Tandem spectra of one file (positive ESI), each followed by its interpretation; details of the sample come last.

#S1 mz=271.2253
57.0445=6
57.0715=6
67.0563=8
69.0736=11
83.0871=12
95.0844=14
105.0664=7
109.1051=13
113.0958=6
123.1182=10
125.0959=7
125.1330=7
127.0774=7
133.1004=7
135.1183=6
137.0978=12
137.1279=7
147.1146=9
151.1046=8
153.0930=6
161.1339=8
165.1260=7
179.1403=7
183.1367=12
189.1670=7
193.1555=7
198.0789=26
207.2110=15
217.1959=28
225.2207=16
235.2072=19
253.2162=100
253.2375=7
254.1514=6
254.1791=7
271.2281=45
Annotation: The ion is C16H31O3+. RT 0.7 min.
Annotated peaks: 113.0958 C7H13O+ (C9H18O2 lost); 125.0959 C8H13O+ (C8H18O2 lost); 125.1330 C9H17+ (C7H14O3 lost); 133.1004 C10H13+ (C6H18O3 lost); 207.2110 C15H27+ (CH2O2 + H2O lost); 217.1959 C16H25+ (3 H2O lost); 225.2207 C15H29O+ (CH2O2 lost); 253.2162 C16H29O2+ (H2O lost); 271.2281 C16H31O3+ precursor
Possible structures for C16H30O3 [M+H]+ (probability): 8-Oxohexadecanoic acid, CCCCCCCCC(=O)CCCCCCC(=O)O, p=15%; 7-Keto palmitic acid, CCCCCCCCCC(=O)CCCCCC(=O)O, p=6%; 10-keto palmitic acid, CCCCCCC(=O)CCCCCCCCC(=O)O, p=4%; 9-Oxohexadecanoic acid, CCCCCCCC(=O)CCCCCCCC(=O)O, p=3%; not listed, p=72%

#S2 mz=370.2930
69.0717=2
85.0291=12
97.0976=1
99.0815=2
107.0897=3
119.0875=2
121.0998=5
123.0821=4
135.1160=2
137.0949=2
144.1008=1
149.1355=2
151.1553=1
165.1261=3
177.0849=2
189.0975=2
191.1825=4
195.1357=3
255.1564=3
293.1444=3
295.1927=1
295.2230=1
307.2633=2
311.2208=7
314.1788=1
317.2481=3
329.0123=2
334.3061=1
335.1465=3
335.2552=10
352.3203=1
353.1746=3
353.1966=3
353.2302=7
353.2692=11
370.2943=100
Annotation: [M+H]+ of CAR 14:1, C21H39NO4 (rule-based lipid annotation). RT 0.7 min.
Annotated peaks: 85.0291 C4H5O2+; 135.1160 C10H15+; 307.2633 C20H35O2+ (CH5NO2 lost); 311.2208 C18H31O4+ (C3H9N lost); 317.2481 C21H33O2+ (2 H2O + NH3 lost); 353.2692 C21H37O4+ (NH3 lost); 370.2943 C21H40NO4+ precursor

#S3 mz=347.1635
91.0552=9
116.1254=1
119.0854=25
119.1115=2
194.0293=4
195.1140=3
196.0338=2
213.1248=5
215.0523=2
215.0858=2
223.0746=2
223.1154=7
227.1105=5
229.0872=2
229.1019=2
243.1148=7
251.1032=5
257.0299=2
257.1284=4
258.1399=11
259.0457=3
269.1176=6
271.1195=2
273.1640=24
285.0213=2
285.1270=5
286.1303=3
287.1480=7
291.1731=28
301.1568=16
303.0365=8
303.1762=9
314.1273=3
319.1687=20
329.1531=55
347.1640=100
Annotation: The ion is C23H23O3+. RT 0.8 min.
Annotated peaks: 91.0552 C7H7+; 119.0854 C9H11+; 223.0746 C15H11O2+ (C8H12O lost); 258.1399 C20H18+•; 269.1176 C17H17O3+ (C6H6 lost); 273.1640 C21H21+ (C2H2O3 lost); 285.1270 C21H17O+ (C2H6O2 lost); 291.1731 C21H23O+ (C2O2 lost); 303.1762 C22H23O+ (CO2 lost); 319.1687 C22H23O2+ (CO lost); 329.1531 C23H21O2+ (H2O lost); 347.1640 C23H23O3+ precursor

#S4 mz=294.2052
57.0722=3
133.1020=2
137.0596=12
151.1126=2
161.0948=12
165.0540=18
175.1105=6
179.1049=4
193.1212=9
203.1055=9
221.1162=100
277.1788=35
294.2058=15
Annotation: The ion is C17H28NO3+. RT 0.9 min.
Annotated peaks: 137.0596 C8H9O2+ (C9H19NO lost); 165.0540 C9H9O3+ (C8H19N lost); 193.1212 C12H17O2+ (C5H11NO lost); 221.1162 C13H17O3+ (C4H11N lost); 277.1788 C17H25O3+ (NH3 lost); 294.2058 C17H28NO3+ precursor

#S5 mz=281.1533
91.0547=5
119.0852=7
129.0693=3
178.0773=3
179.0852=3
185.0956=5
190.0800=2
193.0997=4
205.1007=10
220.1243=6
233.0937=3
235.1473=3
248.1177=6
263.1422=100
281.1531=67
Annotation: Likely formula C19H20O2 ([M+H]+, ion C19H21O2+). RT 0.9 min.
Annotated peaks: 91.0547 C7H7+ (C12H14O2 lost); 119.0852 C9H11+ (C10H10O2 lost); 185.0956 C13H13O+ (C6H8O lost); 205.1007 C16H13+ (C3H8O2 lost); 263.1422 C19H19O+ (H2O lost); 281.1531 C19H21O2+ precursor

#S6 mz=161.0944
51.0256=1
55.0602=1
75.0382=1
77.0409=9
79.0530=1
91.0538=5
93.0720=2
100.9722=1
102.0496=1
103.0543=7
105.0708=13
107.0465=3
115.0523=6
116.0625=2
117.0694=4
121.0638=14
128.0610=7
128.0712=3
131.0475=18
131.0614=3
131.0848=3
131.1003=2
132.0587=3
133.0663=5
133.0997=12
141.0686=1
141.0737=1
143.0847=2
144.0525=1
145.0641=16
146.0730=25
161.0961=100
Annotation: The ion is C11H13O+. RT 1.0 min.
Annotated peaks: 91.0538 C7H7+ (C4H6O lost); 103.0543 C8H7+ (C3H6O lost); 105.0708 C8H9+ (C3H4O lost); 117.0694 C9H9+ (C2H4O lost); 121.0638 C8H9O+ (C3H4 lost); 131.0848 C10H11+ (CH2O lost); 143.0847 C11H11+ (H2O lost); 145.0641 C10H9O+ (CH4 lost); 146.0730 C10H10O+•; 161.0961 C11H13O+ precursor

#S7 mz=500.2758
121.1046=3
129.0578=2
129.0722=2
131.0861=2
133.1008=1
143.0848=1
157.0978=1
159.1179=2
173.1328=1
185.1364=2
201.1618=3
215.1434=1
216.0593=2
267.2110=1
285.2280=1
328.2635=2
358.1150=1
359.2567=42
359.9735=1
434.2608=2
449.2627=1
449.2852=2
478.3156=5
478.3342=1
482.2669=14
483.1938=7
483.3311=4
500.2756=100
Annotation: Lipid: LPE 20:5 (C25H42NO7P, [M+H]+). RT 1.1 min.
Annotated peaks: 131.0861 C10H11+; 159.1179 C12H15+; 359.2567 C23H35O3+ (C2H8NO4P lost); 482.2669 C25H41NO6P+ (H2O lost); 500.2756 C25H43NO7P+ precursor

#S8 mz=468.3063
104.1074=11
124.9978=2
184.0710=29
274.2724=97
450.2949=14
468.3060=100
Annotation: The ion is C22H47NO7P+. Likely class: Glycerophospholipids. RT 1.1 min.
Annotated peaks: 104.1074 C5H14NO+; 274.2724 C16H36NO2+ (C6H11O5P lost); 468.3060 C22H47NO7P+ precursor

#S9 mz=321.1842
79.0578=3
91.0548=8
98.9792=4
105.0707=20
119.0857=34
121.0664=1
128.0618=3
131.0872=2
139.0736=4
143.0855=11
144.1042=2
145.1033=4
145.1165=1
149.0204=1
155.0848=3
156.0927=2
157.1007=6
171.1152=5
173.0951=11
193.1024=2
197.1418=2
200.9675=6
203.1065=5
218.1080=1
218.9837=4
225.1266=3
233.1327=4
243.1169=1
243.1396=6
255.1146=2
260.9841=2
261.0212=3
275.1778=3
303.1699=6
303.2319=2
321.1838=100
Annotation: The ion is C22H25O2+. RT 1.1 min.
Annotated peaks: 91.0548 C7H7+; 105.0707 C8H9+; 119.0857 C9H11+; 143.0855 C11H11+ (C11H14O2 lost); 155.0848 C12H11+ (C10H14O2 lost); 157.1007 C12H13+ (C10H12O2 lost); 173.0951 C12H13O+ (C10H12O lost); 193.1024 C15H13+ (C7H12O2 lost); 203.1065 C13H15O2+ (C9H10 lost); 225.1266 C16H17O+ (C6H8O lost); 233.1327 C18H17+ (C4H8O2 lost); 275.1778 C21H23+ (CH2O2 lost); 321.1838 C22H25O2+ precursor

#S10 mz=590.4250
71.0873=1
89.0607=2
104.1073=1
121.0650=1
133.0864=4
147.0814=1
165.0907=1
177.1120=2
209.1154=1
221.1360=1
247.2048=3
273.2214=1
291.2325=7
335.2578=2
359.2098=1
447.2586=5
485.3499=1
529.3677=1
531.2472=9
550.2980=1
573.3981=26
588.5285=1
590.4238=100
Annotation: Likely formula C31H56O9 ([M+NH4]+, ion C31H60NO9+). Likely class: Phenol ethers. RT 1.4 min.
Annotated peaks: 165.0907 C10H13O2+; 247.2048 C17H27O+; 291.2325 C19H31O2+; 447.2586 C22H39O9+ (C9H21N lost); 573.3981 C31H57O9+ (NH3 lost); 590.4238 C31H60NO9+ precursor
Possible structures for C31H56O9 [M+NH4]+ (probability): CCCCCCCCCc1ccc(OCCOCCOCCOCCOCCOCCOCCOCCO)cc1, p=43%; CCCCCCC(C)(C)c1ccc(OCCOCCOCCOCCOCCOCCOCCOCCO)cc1, p=11%; CCCCC(CCCC)c1ccc(OCCOCCOCCOCCOCCOCCOCCOCCO)cc1, p=4%; CCC(C)CCC(CC)c1ccc(OCCOCCOCCOCCOCCOCCOCCOCCO)cc1, p=4%; not listed, p=38%

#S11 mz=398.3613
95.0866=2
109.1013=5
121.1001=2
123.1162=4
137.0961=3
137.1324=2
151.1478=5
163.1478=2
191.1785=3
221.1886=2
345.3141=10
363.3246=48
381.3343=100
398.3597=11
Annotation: C24H48NO3+ fits the precursor and fragments; [M+H]+ of C24H47NO3. Structure not assigned. RT 2.1 min.
Annotated peaks: 109.1013 C8H13+; 123.1162 C9H15+; 151.1478 C11H19+; 345.3141 C24H41O+ (2 H2O + NH3 lost); 363.3246 C24H43O2+ (H2O + NH3 lost); 381.3343 C24H45O3+ (NH3 lost); 398.3597 C24H48NO3+ precursor

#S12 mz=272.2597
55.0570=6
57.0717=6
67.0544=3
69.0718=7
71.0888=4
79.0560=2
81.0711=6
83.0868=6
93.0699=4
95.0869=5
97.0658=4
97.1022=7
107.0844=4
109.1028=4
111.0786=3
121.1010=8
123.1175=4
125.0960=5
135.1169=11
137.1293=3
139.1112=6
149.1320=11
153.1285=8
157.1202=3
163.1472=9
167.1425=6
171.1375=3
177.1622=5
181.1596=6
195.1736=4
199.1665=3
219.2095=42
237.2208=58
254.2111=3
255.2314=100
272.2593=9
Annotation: The ion is C16H34NO2+. RT 2.2 min.
Annotated peaks: 121.1010 C9H13+ (C7H21NO2 lost); 123.1175 C9H15+ (C7H19NO2 lost); 125.0960 C8H13O+ (C8H21NO lost); 135.1169 C10H15+ (C6H19NO2 lost); 139.1112 C9H15O+ (C7H19NO lost); 149.1320 C11H17+ (C5H17NO2 lost); 195.1736 C13H23O+ (C3H11NO lost); 219.2095 C16H27+ (2 H2O + NH3 lost); 237.2208 C16H29O+ (H2O + NH3 lost); 255.2314 C16H31O2+ (NH3 lost); 272.2593 C16H34NO2+ precursor

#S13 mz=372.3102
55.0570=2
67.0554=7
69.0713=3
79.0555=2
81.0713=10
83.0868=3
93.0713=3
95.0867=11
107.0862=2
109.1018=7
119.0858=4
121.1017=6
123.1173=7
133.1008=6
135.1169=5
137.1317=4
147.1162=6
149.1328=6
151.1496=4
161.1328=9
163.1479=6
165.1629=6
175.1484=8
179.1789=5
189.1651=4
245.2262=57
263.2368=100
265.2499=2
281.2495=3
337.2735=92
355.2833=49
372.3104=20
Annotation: The ion is C21H42NO4+. Likely class: Fatty Acyls. RT 2.3 min.
Annotated peaks: 109.1018 C8H13+; 121.1017 C9H13+; 123.1173 C9H15+; 133.1008 C10H13+; 135.1169 C10H15+; 137.1317 C10H17+; 147.1162 C11H15+; 149.1328 C11H17+; 161.1328 C12H17+; 163.1479 C12H19+; 165.1629 C12H21+; 175.1484 C13H19+ (C8H23NO4 lost); 179.1789 C13H23+ (C8H19NO4 lost); 245.2262 C18H29+ (C3H13NO4 lost); 263.2368 C18H31O+ (C3H11NO3 lost); 337.2735 C21H37O3+ (H2O + NH3 lost); 355.2833 C21H39O4+ (NH3 lost); 372.3104 C21H42NO4+ precursor

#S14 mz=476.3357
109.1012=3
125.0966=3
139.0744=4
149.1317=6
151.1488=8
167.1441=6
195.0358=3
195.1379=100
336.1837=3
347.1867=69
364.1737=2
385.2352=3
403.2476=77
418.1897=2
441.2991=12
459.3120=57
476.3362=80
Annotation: The ion is C28H46NO5+. RT 2.5 min.
Annotated peaks: 139.0744 C8H11O2+; 149.1317 C11H17+; 151.1488 C11H19+; 167.1441 C11H19O+; 195.1379 C12H19O2+; 347.1867 C20H27O5+ (C8H19N lost); 403.2476 C24H35O5+ (C4H11N lost); 441.2991 C28H41O4+ (H2O + NH3 lost); 459.3120 C28H43O5+ (NH3 lost); 476.3362 C28H46NO5+ precursor

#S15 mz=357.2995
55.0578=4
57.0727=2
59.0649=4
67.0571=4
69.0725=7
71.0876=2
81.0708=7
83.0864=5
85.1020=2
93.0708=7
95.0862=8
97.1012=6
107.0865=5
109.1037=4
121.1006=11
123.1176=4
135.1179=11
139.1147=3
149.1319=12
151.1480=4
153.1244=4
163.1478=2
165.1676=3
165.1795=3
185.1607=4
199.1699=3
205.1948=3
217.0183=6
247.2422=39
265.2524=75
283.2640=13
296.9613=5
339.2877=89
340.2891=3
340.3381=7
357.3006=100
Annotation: C21H40O4, seen as [M+H]+: MG 18:1. Belongs to monoacylglycerol. RT 2.9 min.
Annotated peaks: 81.0708 C6H9+; 83.0864 C6H11+; 85.1020 C6H13+; 93.0708 C7H9+; 95.0862 C7H11+; 97.1012 C7H13+; 107.0865 C8H11+; 121.1006 C9H13+; 123.1176 C9H15+; 149.1319 C11H17+; 151.1480 C11H19+; 163.1478 C12H19+ (C9H22O4 lost); 247.2422 C18H31+ (C3H10O4 lost); 265.2524 C18H33O+ (C3H8O3 lost); 283.2640 C18H35O2+ (C3H6O2 lost); 339.2877 C21H39O3+ (H2O lost); 357.3006 C21H41O4+ precursor

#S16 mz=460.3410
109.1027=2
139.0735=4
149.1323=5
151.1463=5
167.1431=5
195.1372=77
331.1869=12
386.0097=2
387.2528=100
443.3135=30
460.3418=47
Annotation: The ion is C28H46NO4+. RT 3.0 min.
Annotated peaks: 149.1323 C11H17+; 167.1431 C11H19O+; 195.1372 C12H19O2+; 387.2528 C24H35O4+ (C4H11N lost); 443.3135 C28H43O4+ (NH3 lost); 460.3418 C28H46NO4+ precursor

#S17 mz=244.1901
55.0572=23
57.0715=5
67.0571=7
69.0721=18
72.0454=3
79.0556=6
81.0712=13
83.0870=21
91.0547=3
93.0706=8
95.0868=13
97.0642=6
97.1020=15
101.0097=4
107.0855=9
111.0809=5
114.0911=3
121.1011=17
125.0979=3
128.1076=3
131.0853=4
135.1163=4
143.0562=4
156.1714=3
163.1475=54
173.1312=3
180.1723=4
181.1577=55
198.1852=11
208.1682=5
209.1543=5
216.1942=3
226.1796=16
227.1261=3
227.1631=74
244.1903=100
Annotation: Level 3: related to the [M+H]+ ion of Brassylic acid, O=C(O)CCCCCCCCCCCC(=O)O, with +HN -O (-0.9840 Da). 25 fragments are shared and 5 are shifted. Ion C13H26NO3+, neutral C13H25NO3. The formula is firmer than the structure. RT 3.3 min.
Annotated peaks: 91.0547 C7H7+ (C6H19NO3 lost); 93.0706 C7H9+ (C6H17NO3 lost); 97.0642 C6H9O+ (C7H17NO2 lost); 97.1020 C7H13+ (C6H13NO3 lost); 107.0855 C8H11+ (C5H15NO3 lost); 111.0809 C7H11O+ (C6H15NO2 lost); 114.0911 C6H12NO+ (C7H14O2 lost); 121.1011 C9H13+ (C4H13NO3 lost); 128.1076 C7H14NO+ (C6H12O2 lost); 131.0853 C10H11+ (C3H15NO3 lost); 135.1163 C10H15+ (C3H11NO3 lost); 163.1475 C12H19+ (CH7NO3 lost); 181.1577 C12H21O+ (CH5NO2 lost); 198.1852 C12H24NO+ (CH2O2 lost); 209.1543 C13H21O2+ (H2O + NH3 lost); 226.1796 C13H24NO2+ (H2O lost); 227.1631 C13H23O3+ (NH3 lost); 244.1903 C13H26NO3+ precursor

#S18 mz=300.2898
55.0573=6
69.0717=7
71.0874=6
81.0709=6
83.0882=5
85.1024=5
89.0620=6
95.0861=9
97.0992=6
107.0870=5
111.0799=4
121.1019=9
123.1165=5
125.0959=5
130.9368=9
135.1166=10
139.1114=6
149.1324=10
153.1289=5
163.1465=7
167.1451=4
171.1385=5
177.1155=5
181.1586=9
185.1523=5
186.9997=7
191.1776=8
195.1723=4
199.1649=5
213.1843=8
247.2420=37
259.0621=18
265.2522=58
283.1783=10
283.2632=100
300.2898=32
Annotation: The ion is C18H38NO2+. RT 3.4 min.
Annotated peaks: 81.0709 C6H9+; 95.0861 C7H11+; 111.0799 C7H11O+ (C11H27NO lost); 121.1019 C9H13+ (C9H25NO2 lost); 123.1165 C9H15+ (C9H23NO2 lost); 125.0959 C8H13O+ (C10H25NO lost); 135.1166 C10H15+ (C8H23NO2 lost); 139.1114 C9H15O+ (C9H23NO lost); 149.1324 C11H17+ (C7H21NO2 lost); 171.1385 C10H19O2+ (C8H19N lost); 213.1843 C13H25O2+ (C5H13N lost); 247.2420 C18H31+ (2 H2O + NH3 lost); 265.2522 C18H33O+ (H2O + NH3 lost); 283.2632 C18H35O2+ (NH3 lost); 300.2898 C18H38NO2+ precursor

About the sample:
Source: Mus musculus
Sample: genotype: db/db diabetic; material: Plasma; method: positive ion mode; health: diabetic
Data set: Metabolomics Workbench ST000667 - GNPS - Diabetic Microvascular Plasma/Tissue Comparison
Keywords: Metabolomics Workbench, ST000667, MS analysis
